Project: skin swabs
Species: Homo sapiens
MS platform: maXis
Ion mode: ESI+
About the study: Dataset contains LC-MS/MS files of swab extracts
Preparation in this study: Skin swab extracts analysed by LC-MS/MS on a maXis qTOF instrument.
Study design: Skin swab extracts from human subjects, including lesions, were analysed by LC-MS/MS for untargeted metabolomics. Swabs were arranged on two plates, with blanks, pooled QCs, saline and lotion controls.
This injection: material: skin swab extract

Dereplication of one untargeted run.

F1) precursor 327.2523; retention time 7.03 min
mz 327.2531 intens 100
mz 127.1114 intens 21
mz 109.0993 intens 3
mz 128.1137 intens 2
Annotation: The ion is C19H35O4+. Confidence 1.00.

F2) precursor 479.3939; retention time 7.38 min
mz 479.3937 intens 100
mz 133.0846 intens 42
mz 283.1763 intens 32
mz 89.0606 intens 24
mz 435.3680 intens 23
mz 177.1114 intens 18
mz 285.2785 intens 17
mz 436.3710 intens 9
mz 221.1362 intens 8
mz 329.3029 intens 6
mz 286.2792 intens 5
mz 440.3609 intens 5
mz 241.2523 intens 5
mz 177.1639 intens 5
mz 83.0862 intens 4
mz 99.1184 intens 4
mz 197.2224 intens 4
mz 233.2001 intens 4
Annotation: Likely formula C26H54O7 ([M+H]+, ion C26H55O7+). Likely class: Organooxygen compounds. Confidence 0.94.
Ranked candidates for C26H54O7 [M+H]+: 3,6,9,12,15,18-Hexaoxadotriacontan-1-ol, CCCCCCCCCCCCCCOCCOCCOCCOCCOCCOCCO, p=47%; none of these, p=53%

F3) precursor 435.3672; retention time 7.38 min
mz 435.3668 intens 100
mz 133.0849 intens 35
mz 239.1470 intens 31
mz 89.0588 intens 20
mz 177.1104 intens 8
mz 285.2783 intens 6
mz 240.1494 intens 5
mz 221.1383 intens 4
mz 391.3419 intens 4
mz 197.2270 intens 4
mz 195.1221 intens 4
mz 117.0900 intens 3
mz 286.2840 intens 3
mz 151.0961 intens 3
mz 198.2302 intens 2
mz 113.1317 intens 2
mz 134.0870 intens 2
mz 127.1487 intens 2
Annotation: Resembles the [M+H]+ spectrum of Laureth-5 (CCCCCCCCCCCCOCCOCCOCCOCCOCCO, m/z 407.3367); the precursor differs by +C2H4. That gives C24H50O6 ([M+H]+). Reads as C2H4 more (chain two carbons longer, or two methyls). The link is tentative. May be an in-source fragment of F2.

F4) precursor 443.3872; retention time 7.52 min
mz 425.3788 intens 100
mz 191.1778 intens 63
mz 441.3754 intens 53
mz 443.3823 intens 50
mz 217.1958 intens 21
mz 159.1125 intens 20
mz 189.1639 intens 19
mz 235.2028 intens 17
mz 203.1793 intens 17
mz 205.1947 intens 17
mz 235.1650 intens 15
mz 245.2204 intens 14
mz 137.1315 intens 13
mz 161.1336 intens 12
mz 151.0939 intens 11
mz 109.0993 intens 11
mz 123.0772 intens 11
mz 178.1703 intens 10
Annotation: Likely formula C30H50O2 ([M+H]+, ion C30H51O2+). Confidence 1.00.
Ranked candidates for C30H50O2 [M+H]+: Betulin, C=C(C)C1CCC2(CO)CCC3(C)C(CCC4C5(C)CCC(O)C(C)(C)C5CCC43C)C12, p=30%; Uvaol, CC1CCC2(CO)CCC3(C)C(=CCC4C5(C)CCC(O)C(C)(C)C5CCC43C)C2C1C, p=9%; Faradiol, CC1=CCC2(C)C(O)CC3(C)C(CCC4C5(C)CCC(O)C(C)(C)C5CCC43C)C2C1C, p=6%; Sophoradiol, CC1(C)CC(O)C2(C)CCC3(C)C(=CCC4C5(C)CCC(O)C(C)(C)C5CCC43C)C2C1, p=5%; none of these, p=50%

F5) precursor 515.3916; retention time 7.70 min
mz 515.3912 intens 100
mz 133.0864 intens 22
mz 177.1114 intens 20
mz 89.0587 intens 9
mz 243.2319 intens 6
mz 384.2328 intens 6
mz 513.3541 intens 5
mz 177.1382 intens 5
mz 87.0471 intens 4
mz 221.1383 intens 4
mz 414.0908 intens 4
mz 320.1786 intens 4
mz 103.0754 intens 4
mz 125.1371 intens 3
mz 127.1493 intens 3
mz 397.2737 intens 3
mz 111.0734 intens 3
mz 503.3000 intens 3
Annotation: Likely formula C27H56O7 ([M+Na]+, ion C27H56NaO7+). Likely class: Organooxygen compounds. Another ion of the same compound would help confirm this. Confidence 0.93.

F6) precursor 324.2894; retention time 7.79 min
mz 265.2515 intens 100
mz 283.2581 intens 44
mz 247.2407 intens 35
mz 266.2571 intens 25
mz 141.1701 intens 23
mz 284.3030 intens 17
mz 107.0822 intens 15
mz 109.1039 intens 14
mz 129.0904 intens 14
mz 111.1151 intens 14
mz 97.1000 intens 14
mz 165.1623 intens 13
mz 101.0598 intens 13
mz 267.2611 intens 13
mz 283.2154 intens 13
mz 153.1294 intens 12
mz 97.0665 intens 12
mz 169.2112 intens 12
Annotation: The ion is C20H38NO2+. Confidence 0.90.

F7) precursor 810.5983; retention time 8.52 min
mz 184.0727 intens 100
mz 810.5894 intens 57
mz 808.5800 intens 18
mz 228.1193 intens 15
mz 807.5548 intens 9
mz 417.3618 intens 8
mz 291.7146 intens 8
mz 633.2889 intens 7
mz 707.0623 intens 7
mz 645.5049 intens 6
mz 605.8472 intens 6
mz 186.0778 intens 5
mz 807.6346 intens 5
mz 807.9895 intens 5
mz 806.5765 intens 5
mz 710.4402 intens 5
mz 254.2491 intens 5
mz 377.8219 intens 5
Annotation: Fragments are those of a phosphatidylcholine. Mass fits PC 38:4, C46H84NO8P, as [M+H]+. Sum composition; the individual chains are not resolved.
